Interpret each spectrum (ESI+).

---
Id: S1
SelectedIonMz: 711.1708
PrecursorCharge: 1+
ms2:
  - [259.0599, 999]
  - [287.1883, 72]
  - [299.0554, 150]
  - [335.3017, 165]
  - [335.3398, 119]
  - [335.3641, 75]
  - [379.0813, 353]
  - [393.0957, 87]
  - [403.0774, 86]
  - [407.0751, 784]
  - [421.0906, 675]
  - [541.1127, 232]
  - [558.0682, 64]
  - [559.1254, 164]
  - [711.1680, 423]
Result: Unassigned. Eluted at 1.9 min.

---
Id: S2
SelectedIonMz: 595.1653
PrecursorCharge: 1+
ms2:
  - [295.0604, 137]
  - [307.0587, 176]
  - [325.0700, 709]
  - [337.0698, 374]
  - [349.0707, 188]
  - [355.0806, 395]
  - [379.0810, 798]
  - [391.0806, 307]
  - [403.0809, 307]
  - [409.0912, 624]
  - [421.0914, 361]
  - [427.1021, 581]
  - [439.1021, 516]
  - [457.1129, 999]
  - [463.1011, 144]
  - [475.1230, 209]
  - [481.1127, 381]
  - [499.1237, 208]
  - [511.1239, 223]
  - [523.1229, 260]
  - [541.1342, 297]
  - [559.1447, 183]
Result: Vicenin 2, C27H30O15, [M+H]+, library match (level 2). SMILES O=c1cc(-c2ccc(O)cc2)oc2c(C3OC(CO)C(O)C(O)C3O)c(O)c(C3OC(CO)C(O)C(O)C3O)c(O)c12. Eluted at 3.5 min.
Peaks:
m/z 295.0604 C17H11O5+
m/z 427.1021 C22H19O9+
m/z 457.1129 C23H21O10+
m/z 481.1127 C25H21O10+
m/z 499.1237 C25H23O11+ (loss of C2H8O4)
m/z 511.1239 C26H23O11+ (loss of CH8O4)
m/z 541.1342 C27H25O12+ (loss of 3 H2O)
m/z 559.1447 C27H27O13+ (loss of 2 H2O)

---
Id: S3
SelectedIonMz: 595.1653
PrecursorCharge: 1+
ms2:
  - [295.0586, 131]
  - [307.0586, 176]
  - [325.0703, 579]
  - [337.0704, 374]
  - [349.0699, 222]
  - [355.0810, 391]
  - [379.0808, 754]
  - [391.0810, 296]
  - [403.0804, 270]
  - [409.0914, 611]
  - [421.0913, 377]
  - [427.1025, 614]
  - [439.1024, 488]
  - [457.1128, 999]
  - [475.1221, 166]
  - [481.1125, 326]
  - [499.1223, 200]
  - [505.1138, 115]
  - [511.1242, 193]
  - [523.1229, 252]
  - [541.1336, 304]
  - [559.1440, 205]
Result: Level 2: Vicenin 2 | C27H30O15 | [M+H]+ | O=c1cc(-c2ccc(O)cc2)oc2c(C3OC(CO)C(O)C(O)C3O)c(O)c(C3OC(CO)C(O)C(O)C3O)c(O)c12. Eluted at 3.6 min.
Peaks:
m/z 337.0704 C19H13O6+
m/z 355.0810 C19H15O7+
m/z 427.1025 C22H19O9+
m/z 457.1128 C23H21O10+
m/z 505.1138 C27H21O10+ (loss of H10O5)
m/z 511.1242 C26H23O11+ (loss of CH8O4)
m/z 541.1336 C27H25O12+ (loss of 3 H2O)

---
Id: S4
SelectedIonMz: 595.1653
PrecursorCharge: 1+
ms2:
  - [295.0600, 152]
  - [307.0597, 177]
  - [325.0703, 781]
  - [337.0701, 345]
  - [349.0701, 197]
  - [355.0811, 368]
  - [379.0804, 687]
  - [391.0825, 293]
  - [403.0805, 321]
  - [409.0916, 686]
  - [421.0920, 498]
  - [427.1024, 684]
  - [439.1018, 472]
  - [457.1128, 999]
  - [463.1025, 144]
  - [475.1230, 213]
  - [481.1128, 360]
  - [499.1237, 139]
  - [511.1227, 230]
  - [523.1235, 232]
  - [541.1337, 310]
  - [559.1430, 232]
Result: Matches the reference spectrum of Vicenin 2. Formula C27H30O15, ion [M+H]+, structure O=c1cc(-c2ccc(O)cc2)oc2c(C3OC(CO)C(O)C(O)C3O)c(O)c(C3OC(CO)C(O)C(O)C3O)c(O)c12. Stereochemistry is not determined. Class: Phenylpropanoids and polyketides > Flavonoids. Eluted at 3.5 min.
Peaks:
m/z 295.0600 C17H11O5+
m/z 355.0811 C19H15O7+
m/z 427.1024 C22H19O9+
m/z 457.1128 C23H21O10+
m/z 463.1025 C25H19O9+
m/z 481.1128 C25H21O10+
m/z 499.1237 C25H23O11+ (loss of C2H8O4)
m/z 523.1235 C27H23O11+ (loss of H8O4)
m/z 541.1337 C27H25O12+ (loss of 3 H2O)

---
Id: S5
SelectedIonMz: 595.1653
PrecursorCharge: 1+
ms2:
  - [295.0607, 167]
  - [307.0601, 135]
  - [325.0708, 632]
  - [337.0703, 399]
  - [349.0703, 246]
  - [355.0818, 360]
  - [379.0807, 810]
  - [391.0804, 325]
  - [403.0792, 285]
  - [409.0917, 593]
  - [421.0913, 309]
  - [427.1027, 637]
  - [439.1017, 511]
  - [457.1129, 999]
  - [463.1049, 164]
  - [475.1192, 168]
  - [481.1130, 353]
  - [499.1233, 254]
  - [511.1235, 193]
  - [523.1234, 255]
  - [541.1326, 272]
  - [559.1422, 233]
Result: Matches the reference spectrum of Vicenin 2. Formula C27H30O15, ion [M+H]+, structure O=c1cc(-c2ccc(O)cc2)oc2c(C3OC(CO)C(O)C(O)C3O)c(O)c(C3OC(CO)C(O)C(O)C3O)c(O)c12. Could also be 5,7-dihydroxy-3-(4-hydroxyphenyl)-6,8-bis[3,4,5-trihydroxy-6-(hydroxymethyl)oxan-2-yl]chromen-4-one (O=c1c(-c2ccc(O)cc2)coc2c(C3OC(CO)C(O)C(O)C3O)c(O)c(C3OC(CO)C(O)C(O)C3O)c(O)c12). Eluted at 3.4 min.
Peaks:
m/z 295.0607 C17H11O5+
m/z 307.0601 C18H11O5+
m/z 325.0708 C18H13O6+
m/z 355.0818 C19H15O7+
m/z 427.1027 C22H19O9+
m/z 457.1129 C23H21O10+
m/z 463.1049 C25H19O9+
m/z 481.1130 C25H21O10+
m/z 499.1233 C25H23O11+ (loss of C2H8O4)
m/z 511.1235 C26H23O11+ (loss of CH8O4)
m/z 523.1234 C27H23O11+ (loss of H8O4)

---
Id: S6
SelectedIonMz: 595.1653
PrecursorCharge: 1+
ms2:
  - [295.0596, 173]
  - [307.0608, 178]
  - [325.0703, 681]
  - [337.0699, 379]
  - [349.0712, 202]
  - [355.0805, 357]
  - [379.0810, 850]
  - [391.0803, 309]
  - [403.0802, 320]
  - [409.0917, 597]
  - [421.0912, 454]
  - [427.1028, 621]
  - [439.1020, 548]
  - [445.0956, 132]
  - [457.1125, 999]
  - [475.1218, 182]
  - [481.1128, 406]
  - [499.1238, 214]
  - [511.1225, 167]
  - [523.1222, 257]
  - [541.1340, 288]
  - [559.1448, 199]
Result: [M+H]+ of Vicenin 2 (C27H30O15); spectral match. O=c1cc(-c2ccc(O)cc2)oc2c(C3OC(CO)C(O)C(O)C3O)c(O)c(C3OC(CO)C(O)C(O)C3O)c(O)c12. Eluted at 3.5 min.
Peaks:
m/z 307.0608 C18H11O5+
m/z 427.1028 C22H19O9+
m/z 457.1125 C23H21O10+
m/z 481.1128 C25H21O10+
m/z 499.1238 C25H23O11+ (loss of C2H8O4)
m/z 541.1340 C27H25O12+ (loss of 3 H2O)
m/z 559.1448 C27H27O13+ (loss of 2 H2O)

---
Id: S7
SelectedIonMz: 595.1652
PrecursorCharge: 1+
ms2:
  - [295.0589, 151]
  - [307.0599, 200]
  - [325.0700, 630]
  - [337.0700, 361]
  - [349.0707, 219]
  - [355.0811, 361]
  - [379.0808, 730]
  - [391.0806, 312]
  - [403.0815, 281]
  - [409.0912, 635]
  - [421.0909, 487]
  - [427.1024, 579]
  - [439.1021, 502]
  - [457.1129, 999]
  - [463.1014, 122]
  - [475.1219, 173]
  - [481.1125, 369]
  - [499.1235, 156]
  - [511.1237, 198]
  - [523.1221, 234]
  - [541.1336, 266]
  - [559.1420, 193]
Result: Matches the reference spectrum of Vicenin 2. Formula C27H30O15, ion [M+H]+, structure O=c1cc(-c2ccc(O)cc2)oc2c(C3OC(CO)C(O)C(O)C3O)c(O)c(C3OC(CO)C(O)C(O)C3O)c(O)c12. (Phenylpropanoids and polyketides > Flavonoids). Eluted at 3.6 min.
Peaks:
m/z 307.0599 C18H11O5+
m/z 355.0811 C19H15O7+
m/z 427.1024 C22H19O9+
m/z 457.1129 C23H21O10+
m/z 481.1125 C25H21O10+
m/z 499.1235 C25H23O11+ (loss of C2H8O4)
m/z 511.1237 C26H23O11+ (loss of CH8O4)
m/z 541.1336 C27H25O12+ (loss of 3 H2O)

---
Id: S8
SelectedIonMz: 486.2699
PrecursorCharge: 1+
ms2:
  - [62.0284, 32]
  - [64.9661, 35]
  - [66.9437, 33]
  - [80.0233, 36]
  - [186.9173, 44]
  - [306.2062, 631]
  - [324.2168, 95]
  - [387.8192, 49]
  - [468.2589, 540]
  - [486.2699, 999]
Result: Tentative composition C24H40NO9+. Eluted at 1.9 min.
Peaks:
m/z 306.2062 C18H28NO3+
m/z 324.2168 C18H30NO4+
m/z 468.2589 C24H38NO8+ (loss of H2O)
m/z 486.2699 precursor

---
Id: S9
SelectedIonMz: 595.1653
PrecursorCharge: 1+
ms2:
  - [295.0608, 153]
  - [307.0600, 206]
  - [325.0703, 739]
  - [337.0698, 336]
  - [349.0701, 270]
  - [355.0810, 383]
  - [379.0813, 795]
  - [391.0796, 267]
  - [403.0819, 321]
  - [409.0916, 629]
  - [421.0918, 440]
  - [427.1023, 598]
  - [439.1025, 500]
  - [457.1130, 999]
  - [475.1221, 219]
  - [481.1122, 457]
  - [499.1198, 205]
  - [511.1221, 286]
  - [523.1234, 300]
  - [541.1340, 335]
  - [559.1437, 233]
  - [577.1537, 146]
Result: Level 2: Vicenin 2 | C27H30O15 | [M+H]+ | O=c1cc(-c2ccc(O)cc2)oc2c(C3OC(CO)C(O)C(O)C3O)c(O)c(C3OC(CO)C(O)C(O)C3O)c(O)c12. Class: Phenylpropanoids and polyketides > Flavonoids. Eluted at 3.5 min.
Peaks:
m/z 295.0608 C17H11O5+
m/z 307.0600 C18H11O5+
m/z 355.0810 C19H15O7+
m/z 427.1023 C22H19O9+
m/z 457.1130 C23H21O10+
m/z 523.1234 C27H23O11+ (loss of H8O4)
m/z 541.1340 C27H25O12+ (loss of 3 H2O)

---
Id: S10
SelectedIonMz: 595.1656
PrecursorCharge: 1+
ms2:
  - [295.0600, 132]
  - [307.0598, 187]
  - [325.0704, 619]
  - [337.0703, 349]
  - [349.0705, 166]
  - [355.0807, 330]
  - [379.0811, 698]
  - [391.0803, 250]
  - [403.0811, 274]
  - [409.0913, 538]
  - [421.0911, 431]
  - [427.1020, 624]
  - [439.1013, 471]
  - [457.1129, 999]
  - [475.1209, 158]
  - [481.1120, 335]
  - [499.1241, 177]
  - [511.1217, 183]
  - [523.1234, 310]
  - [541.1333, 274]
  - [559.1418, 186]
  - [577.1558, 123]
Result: [M+H]+ of Vicenin 2 (C27H30O15); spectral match. O=c1cc(-c2ccc(O)cc2)oc2c(C3OC(CO)C(O)C(O)C3O)c(O)c(C3OC(CO)C(O)C(O)C3O)c(O)c12. Eluted at 3.6 min.
Peaks:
m/z 295.0600 C17H11O5+
m/z 325.0704 C18H13O6+
m/z 427.1020 C22H19O9+
m/z 457.1129 C23H21O10+
m/z 499.1241 C25H23O11+ (loss of C2H8O4)
m/z 523.1234 C27H23O11+ (loss of H8O4)

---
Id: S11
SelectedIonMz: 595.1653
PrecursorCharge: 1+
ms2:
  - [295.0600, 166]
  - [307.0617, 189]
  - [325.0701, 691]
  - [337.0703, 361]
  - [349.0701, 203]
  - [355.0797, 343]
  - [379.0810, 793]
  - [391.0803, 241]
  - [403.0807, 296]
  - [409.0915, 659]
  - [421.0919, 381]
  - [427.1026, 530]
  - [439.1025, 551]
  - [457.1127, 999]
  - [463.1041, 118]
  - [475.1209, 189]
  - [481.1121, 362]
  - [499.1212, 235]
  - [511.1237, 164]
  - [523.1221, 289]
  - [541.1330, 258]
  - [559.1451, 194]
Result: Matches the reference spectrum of Vicenin 2. Formula C27H30O15, ion [M+H]+, structure O=c1cc(-c2ccc(O)cc2)oc2c(C3OC(CO)C(O)C(O)C3O)c(O)c(C3OC(CO)C(O)C(O)C3O)c(O)c12. Compound class: Phenylpropanoids and polyketides > Flavonoids. Eluted at 3.4 min.
Peaks:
m/z 295.0600 C17H11O5+
m/z 307.0617 C18H11O5+
m/z 427.1026 C22H19O9+
m/z 457.1127 C23H21O10+
m/z 463.1041 C25H19O9+
m/z 511.1237 C26H23O11+ (loss of CH8O4)
m/z 559.1451 C27H27O13+ (loss of 2 H2O)

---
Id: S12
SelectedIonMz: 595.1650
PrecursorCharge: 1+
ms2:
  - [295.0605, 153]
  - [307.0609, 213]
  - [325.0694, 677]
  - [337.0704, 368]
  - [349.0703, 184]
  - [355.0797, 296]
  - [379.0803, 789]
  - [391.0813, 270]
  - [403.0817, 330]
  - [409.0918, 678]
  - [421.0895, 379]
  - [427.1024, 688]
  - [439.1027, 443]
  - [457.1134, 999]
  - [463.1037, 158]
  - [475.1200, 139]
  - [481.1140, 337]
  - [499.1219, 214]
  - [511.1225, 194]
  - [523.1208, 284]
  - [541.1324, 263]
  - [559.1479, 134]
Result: Putatively Vicenin 2 (C27H30O15, [M+H]+): O=c1cc(-c2ccc(O)cc2)oc2c(C3OC(CO)C(O)C(O)C3O)c(O)c(C3OC(CO)C(O)C(O)C3O)c(O)c12 Alternative with the same formula: 5,7-dihydroxy-3-(4-hydroxyphenyl)-6,8-bis[3,4,5-trihydroxy-6-(hydroxymethyl)oxan-2-yl]chromen-4-one (O=c1c(-c2ccc(O)cc2)coc2c(C3OC(CO)C(O)C(O)C3O)c(O)c(C3OC(CO)C(O)C(O)C3O)c(O)c12). Eluted at 3.4 min.
Peaks:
m/z 295.0605 C17H11O5+
m/z 307.0609 C18H11O5+
m/z 337.0704 C19H13O6+
m/z 427.1024 C22H19O9+
m/z 457.1134 C23H21O10+
m/z 463.1037 C25H19O9+
m/z 481.1140 C25H21O10+
m/z 559.1479 C27H27O13+ (loss of 2 H2O)

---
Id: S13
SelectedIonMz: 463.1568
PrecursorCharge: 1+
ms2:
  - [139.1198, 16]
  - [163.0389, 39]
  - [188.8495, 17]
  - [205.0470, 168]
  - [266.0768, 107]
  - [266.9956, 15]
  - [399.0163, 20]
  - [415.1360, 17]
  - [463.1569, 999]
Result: Ion C21H28NaO10+, likely [M+Na]+ of C21H28O10; structure open. Eluted at 3.3 min.
Chance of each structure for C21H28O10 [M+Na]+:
48% COc1cc(C(O)C(CO)Oc2c(OC)cc(C(O)C(O)CO)cc2OC)ccc1O
52% none of these
Peaks:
m/z 163.0389 C9H7O3+
m/z 205.0470 C9H10NaO4+
m/z 266.0768 C11H15NaO6+•
m/z 415.1360 C20H24NaO8+ (loss of CH4O2)
m/z 463.1569 precursor

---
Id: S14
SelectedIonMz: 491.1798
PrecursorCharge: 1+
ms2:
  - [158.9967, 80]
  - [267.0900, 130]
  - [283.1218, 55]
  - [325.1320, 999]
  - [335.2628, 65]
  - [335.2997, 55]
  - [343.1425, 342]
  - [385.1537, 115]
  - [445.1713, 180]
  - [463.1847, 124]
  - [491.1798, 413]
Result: Not annotated. Eluted at 3.5 min.

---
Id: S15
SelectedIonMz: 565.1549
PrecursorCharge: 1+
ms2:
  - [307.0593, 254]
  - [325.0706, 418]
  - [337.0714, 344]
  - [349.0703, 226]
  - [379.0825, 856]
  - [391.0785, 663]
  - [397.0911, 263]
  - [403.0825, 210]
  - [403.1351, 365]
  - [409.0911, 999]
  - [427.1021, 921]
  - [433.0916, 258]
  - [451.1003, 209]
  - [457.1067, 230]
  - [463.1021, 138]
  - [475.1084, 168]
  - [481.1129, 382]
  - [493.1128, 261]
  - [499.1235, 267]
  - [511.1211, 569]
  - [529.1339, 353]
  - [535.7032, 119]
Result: [M+H]+, C26H28O14, O=c1cc(-c2ccc(O)cc2)oc2c(C3OC(CO)C(O)C(O)C3O)c(O)c(C3OCC(O)C(O)C3O)c(O)c12, Isoschaftoside [level 2] Alternative with the same formula: Schaftoside (O=c1cc(-c2ccc(O)cc2)oc2c(C3OCC(O)C(O)C3O)c(O)c(C3OC(CO)C(O)C(O)C3O)c(O)c12). Class: Phenylpropanoids and polyketides > Flavonoids. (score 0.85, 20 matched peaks). Eluted at 3.7 min.
Peaks:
m/z 325.0706 C18H13O6+
m/z 337.0714 C19H13O6+
m/z 403.0825 C23H15O7+
m/z 427.1021 C22H19O9+
m/z 433.0916 C24H17O8+
m/z 463.1021 C25H19O9+
m/z 475.1084 C19H23O14+ (loss of C7H6)
m/z 481.1129 C25H21O10+ (loss of CH8O4)
m/z 493.1128 C26H21O10+ (loss of H8O4)
m/z 499.1235 C25H23O11+ (loss of CH6O3)
m/z 529.1339 C26H25O12+ (loss of 2 H2O)

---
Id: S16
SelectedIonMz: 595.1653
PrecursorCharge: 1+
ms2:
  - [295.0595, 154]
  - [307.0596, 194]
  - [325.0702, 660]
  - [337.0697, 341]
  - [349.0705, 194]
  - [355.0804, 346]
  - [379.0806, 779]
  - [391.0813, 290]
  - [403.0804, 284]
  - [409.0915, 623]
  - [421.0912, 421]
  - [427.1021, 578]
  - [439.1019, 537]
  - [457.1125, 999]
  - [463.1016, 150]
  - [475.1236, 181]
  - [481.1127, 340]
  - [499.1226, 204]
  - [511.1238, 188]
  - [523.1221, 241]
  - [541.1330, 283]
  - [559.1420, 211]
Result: Putatively Vicenin 2 (C27H30O15, [M+H]+): O=c1cc(-c2ccc(O)cc2)oc2c(C3OC(CO)C(O)C(O)C3O)c(O)c(C3OC(CO)C(O)C(O)C3O)c(O)c12 Stereochemistry is not determined. Compound class: Phenylpropanoids and polyketides / Flavonoids. Eluted at 3.5 min.
Peaks:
m/z 427.1021 C22H19O9+
m/z 457.1125 C23H21O10+
m/z 481.1127 C25H21O10+
m/z 511.1238 C26H23O11+ (loss of CH8O4)

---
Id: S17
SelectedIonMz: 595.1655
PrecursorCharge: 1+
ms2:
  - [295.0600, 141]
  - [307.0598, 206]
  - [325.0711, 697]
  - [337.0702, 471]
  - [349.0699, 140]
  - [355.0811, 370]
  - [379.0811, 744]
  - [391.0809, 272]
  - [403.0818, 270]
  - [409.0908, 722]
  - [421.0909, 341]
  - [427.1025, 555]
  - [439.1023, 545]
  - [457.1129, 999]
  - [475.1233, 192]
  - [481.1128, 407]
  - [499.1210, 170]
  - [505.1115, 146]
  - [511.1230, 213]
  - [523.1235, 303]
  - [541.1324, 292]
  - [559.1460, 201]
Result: [M+H]+ of Vicenin 2 (C27H30O15); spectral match. O=c1cc(-c2ccc(O)cc2)oc2c(C3OC(CO)C(O)C(O)C3O)c(O)c(C3OC(CO)C(O)C(O)C3O)c(O)c12 Alternative with the same formula: 5,7-dihydroxy-3-(4-hydroxyphenyl)-6,8-bis[3,4,5-trihydroxy-6-(hydroxymethyl)oxan-2-yl]chromen-4-one (O=c1c(-c2ccc(O)cc2)coc2c(C3OC(CO)C(O)C(O)C3O)c(O)c(C3OC(CO)C(O)C(O)C3O)c(O)c12). Eluted at 3.6 min.
Peaks:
m/z 295.0600 C17H11O5+
m/z 325.0711 C18H13O6+
m/z 355.0811 C19H15O7+
m/z 427.1025 C22H19O9+
m/z 457.1129 C23H21O10+
m/z 481.1128 C25H21O10+
m/z 511.1230 C26H23O11+ (loss of CH8O4)
m/z 523.1235 C27H23O11+ (loss of H8O4)
m/z 559.1460 C27H27O13+ (loss of 2 H2O)

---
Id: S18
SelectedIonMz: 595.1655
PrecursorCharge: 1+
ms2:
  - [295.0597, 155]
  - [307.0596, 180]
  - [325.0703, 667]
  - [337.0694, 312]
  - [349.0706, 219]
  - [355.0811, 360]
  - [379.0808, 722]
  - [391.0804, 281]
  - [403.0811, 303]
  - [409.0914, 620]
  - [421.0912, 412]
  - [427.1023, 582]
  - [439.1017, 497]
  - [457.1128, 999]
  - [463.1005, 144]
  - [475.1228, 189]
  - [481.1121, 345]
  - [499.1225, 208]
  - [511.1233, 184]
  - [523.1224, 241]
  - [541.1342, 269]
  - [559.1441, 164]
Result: Putatively Vicenin 2 (C27H30O15, [M+H]+): O=c1cc(-c2ccc(O)cc2)oc2c(C3OC(CO)C(O)C(O)C3O)c(O)c(C3OC(CO)C(O)C(O)C3O)c(O)c12 Stereochemistry is not determined. Compound class: Phenylpropanoids and polyketides > Flavonoids. Eluted at 3.5 min.
Peaks:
m/z 355.0811 C19H15O7+
m/z 427.1023 C22H19O9+
m/z 457.1128 C23H21O10+
m/z 511.1233 C26H23O11+ (loss of CH8O4)
m/z 541.1342 C27H25O12+ (loss of 3 H2O)
m/z 559.1441 C27H27O13+ (loss of 2 H2O)

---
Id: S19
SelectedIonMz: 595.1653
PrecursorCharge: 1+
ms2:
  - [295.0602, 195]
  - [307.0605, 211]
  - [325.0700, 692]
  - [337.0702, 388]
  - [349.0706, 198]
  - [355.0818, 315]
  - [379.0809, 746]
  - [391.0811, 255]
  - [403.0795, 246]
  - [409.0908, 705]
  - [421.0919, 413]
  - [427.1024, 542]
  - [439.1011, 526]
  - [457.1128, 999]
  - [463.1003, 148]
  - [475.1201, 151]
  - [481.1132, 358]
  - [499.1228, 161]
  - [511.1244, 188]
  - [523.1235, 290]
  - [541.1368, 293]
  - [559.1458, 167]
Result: Vicenin 2, C27H30O15, [M+H]+, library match (level 2). SMILES O=c1cc(-c2ccc(O)cc2)oc2c(C3OC(CO)C(O)C(O)C3O)c(O)c(C3OC(CO)C(O)C(O)C3O)c(O)c12. Belongs to Phenylpropanoids and polyketides > Flavonoids. Eluted at 3.4 min.
Peaks:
m/z 295.0602 C17H11O5+
m/z 307.0605 C18H11O5+
m/z 355.0818 C19H15O7+
m/z 427.1024 C22H19O9+
m/z 457.1128 C23H21O10+
m/z 481.1132 C25H21O10+
m/z 511.1244 C26H23O11+ (loss of CH8O4)
m/z 523.1235 C27H23O11+ (loss of H8O4)
m/z 541.1368 C27H25O12+ (loss of 3 H2O)
m/z 559.1458 C27H27O13+ (loss of 2 H2O)

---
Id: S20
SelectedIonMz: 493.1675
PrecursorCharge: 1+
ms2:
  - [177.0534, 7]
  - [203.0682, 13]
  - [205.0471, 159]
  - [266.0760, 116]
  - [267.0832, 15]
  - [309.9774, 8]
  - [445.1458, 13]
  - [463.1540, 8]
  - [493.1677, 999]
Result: Ion C22H30NaO11+, likely [M+Na]+ of C22H30O11; structure open. Eluted at 3.5 min.
Chance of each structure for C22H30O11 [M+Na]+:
18% COc1cc(C(O)C(CO)Oc2c(OC)cc(C(O)C(O)CO)cc2OC)cc(OC)c1O (in silico)
82% none of these
Peaks:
m/z 177.0534 C8H10NaO3+
m/z 203.0682 C10H12NaO3+
m/z 205.0471 C9H10NaO4+
m/z 266.0760 C11H15NaO6+•
m/z 493.1677 precursor

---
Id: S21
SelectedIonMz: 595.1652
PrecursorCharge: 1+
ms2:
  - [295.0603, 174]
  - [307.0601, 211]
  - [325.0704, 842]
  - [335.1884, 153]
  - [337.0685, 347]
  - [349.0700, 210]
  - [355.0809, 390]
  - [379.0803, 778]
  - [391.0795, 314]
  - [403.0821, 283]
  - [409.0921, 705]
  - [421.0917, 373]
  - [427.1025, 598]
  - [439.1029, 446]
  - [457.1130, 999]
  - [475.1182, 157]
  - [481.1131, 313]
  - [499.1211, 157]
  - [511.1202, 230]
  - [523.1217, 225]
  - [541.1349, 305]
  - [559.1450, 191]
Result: Neutral formula C27H30O15 ([M+H]+); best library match Vicenin 2, SMILES O=c1cc(-c2ccc(O)cc2)oc2c(C3OC(CO)C(O)C(O)C3O)c(O)c(C3OC(CO)C(O)C(O)C3O)c(O)c12. The isomer 5,7-dihydroxy-3-(4-hydroxyphenyl)-6,8-bis[3,4,5-trihydroxy-6-(hydroxymethyl)oxan-2-yl]chromen-4-one (O=c1c(-c2ccc(O)cc2)coc2c(C3OC(CO)C(O)C(O)C3O)c(O)c(C3OC(CO)C(O)C(O)C3O)c(O)c12) fits about as well. Eluted at 3.4 min.
Peaks:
m/z 295.0603 C17H11O5+
m/z 307.0601 C18H11O5+
m/z 325.0704 C18H13O6+
m/z 355.0809 C19H15O7+
m/z 427.1025 C22H19O9+
m/z 457.1130 C23H21O10+
m/z 481.1131 C25H21O10+
m/z 541.1349 C27H25O12+ (loss of 3 H2O)
m/z 559.1450 C27H27O13+ (loss of 2 H2O)

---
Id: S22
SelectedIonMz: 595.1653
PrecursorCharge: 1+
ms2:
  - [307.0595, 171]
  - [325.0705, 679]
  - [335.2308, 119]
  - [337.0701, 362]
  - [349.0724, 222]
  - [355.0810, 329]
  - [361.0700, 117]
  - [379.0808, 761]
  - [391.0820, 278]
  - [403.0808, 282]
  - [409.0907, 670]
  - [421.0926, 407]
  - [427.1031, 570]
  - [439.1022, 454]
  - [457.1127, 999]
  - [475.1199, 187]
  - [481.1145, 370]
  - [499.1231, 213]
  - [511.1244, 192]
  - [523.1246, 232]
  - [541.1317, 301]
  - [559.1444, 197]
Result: Putatively Vicenin 2 (C27H30O15, [M+H]+): O=c1cc(-c2ccc(O)cc2)oc2c(C3OC(CO)C(O)C(O)C3O)c(O)c(C3OC(CO)C(O)C(O)C3O)c(O)c12 Ambiguous: 5,7-dihydroxy-3-(4-hydroxyphenyl)-6,8-bis[3,4,5-trihydroxy-6-(hydroxymethyl)oxan-2-yl]chromen-4-one (O=c1c(-c2ccc(O)cc2)coc2c(C3OC(CO)C(O)C(O)C3O)c(O)c(C3OC(CO)C(O)C(O)C3O)c(O)c12) fits too. Eluted at 3.4 min.
Peaks:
m/z 325.0705 C18H13O6+
m/z 355.0810 C19H15O7+
m/z 427.1031 C22H19O9+
m/z 457.1127 C23H21O10+
m/z 481.1145 C25H21O10+
m/z 499.1231 C25H23O11+ (loss of C2H8O4)
m/z 511.1244 C26H23O11+ (loss of CH8O4)
m/z 523.1246 C27H23O11+ (loss of H8O4)
m/z 559.1444 C27H27O13+ (loss of 2 H2O)

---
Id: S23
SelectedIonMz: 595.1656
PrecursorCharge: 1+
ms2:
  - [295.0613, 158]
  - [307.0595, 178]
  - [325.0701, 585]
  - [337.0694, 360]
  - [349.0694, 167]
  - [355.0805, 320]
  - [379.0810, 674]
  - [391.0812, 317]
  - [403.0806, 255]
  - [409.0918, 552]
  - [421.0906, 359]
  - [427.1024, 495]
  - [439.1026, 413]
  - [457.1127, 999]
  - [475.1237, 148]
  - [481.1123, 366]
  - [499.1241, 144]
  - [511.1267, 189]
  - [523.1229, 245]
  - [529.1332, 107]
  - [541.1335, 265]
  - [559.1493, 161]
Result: C27H30O15, seen as [M+H]+. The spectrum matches Vicenin 2, O=c1cc(-c2ccc(O)cc2)oc2c(C3OC(CO)C(O)C(O)C3O)c(O)c(C3OC(CO)C(O)C(O)C3O)c(O)c12 (MSI level 2). Class: Phenylpropanoids and polyketides > Flavonoids. Eluted at 3.6 min.
Peaks:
m/z 295.0613 C17H11O5+
m/z 427.1024 C22H19O9+
m/z 457.1127 C23H21O10+
m/z 499.1241 C25H23O11+ (loss of C2H8O4)
m/z 511.1267 C26H23O11+ (loss of CH8O4)
m/z 541.1335 C27H25O12+ (loss of 3 H2O)

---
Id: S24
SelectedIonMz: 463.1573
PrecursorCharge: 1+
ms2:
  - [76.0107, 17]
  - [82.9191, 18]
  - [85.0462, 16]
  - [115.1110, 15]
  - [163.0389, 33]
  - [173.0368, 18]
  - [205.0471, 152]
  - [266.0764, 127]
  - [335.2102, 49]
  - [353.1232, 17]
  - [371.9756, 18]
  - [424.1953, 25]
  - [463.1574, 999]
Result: Ion C21H28NaO10+, likely [M+Na]+ of C21H28O10; structure open. Eluted at 3.1 min.
Chance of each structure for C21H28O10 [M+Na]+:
48% COc1cc(C(O)C(CO)Oc2c(OC)cc(C(O)C(O)CO)cc2OC)ccc1O
3% COc1cc(C(O)C(CO)Oc2c(OC)cc(C(O)CO)cc2OC)cc(OC)c1O (in silico)
49% none of these
Peaks:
m/z 163.0389 C9H7O3+
m/z 205.0471 C9H10NaO4+
m/z 266.0764 C11H15NaO6+•
m/z 353.1232 C17H21O8+
m/z 463.1574 precursor

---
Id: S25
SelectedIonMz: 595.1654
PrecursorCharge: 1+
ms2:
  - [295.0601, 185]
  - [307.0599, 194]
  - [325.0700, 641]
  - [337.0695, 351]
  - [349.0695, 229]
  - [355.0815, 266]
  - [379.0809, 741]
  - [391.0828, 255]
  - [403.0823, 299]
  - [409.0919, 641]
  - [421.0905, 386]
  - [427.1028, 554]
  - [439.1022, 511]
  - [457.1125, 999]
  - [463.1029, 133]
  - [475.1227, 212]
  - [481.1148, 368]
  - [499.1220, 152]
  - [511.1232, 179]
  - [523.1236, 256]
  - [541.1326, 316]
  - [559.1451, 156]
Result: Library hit: Vicenin 2; C27H30O15; [M+H]+; O=c1cc(-c2ccc(O)cc2)oc2c(C3OC(CO)C(O)C(O)C3O)c(O)c(C3OC(CO)C(O)C(O)C3O)c(O)c12. Eluted at 3.7 min.
Peaks:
m/z 295.0601 C17H11O5+
m/z 307.0599 C18H11O5+
m/z 355.0815 C19H15O7+
m/z 427.1028 C22H19O9+
m/z 457.1125 C23H21O10+
m/z 463.1029 C25H19O9+
m/z 481.1148 C25H21O10+
m/z 511.1232 C26H23O11+ (loss of CH8O4)
m/z 523.1236 C27H23O11+ (loss of H8O4)
m/z 559.1451 C27H27O13+ (loss of 2 H2O)

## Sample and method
Organism: Ulmus rubra
Mass spectrometer: Orbitrap Fusion
Study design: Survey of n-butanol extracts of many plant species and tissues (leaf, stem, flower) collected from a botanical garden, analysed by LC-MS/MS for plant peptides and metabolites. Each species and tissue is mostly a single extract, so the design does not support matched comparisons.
Setting: botanical garden, adult live plants
Material: leaf
Dataset: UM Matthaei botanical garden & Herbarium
Tags: Plant peptides
